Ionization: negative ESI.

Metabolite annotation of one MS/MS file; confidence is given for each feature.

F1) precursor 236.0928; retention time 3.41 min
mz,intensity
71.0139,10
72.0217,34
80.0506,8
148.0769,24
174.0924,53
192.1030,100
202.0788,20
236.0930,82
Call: Ion formula C12H14NO4-; adduct and structure open.
Peak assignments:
71.0139 C3H3O2-
80.0506 C5H6N-
148.0769 C9H10NO-
174.0924 C11H12NO-
192.1030 C11H14NO2-
236.0930 precursor

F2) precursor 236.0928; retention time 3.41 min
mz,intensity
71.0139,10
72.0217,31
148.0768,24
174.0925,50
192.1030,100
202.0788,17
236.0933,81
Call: Ion formula C12H14NO4-; adduct and structure open.
Peak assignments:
71.0139 C3H3O2-
148.0768 C9H10NO-
174.0925 C11H12NO-
192.1030 C11H14NO2-
236.0933 precursor

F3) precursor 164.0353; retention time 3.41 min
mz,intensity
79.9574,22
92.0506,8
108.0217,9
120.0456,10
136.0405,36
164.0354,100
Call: Likely formula C8H7NO3 ([M-H]-, ion C8H6NO3-).
Chance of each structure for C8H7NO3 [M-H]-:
5-Pyridoxolactone, Cc1ncc2c(c1O)COC2=O 0.29
Formylanthranilic acid, O=CNc1ccccc1C(=O)O 0.05
other 0.66
Peak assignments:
92.0506 C6H6N-
108.0217 C6H4O2-•
120.0456 C7H6NO-
136.0405 C7H6NO2-
164.0354 precursor
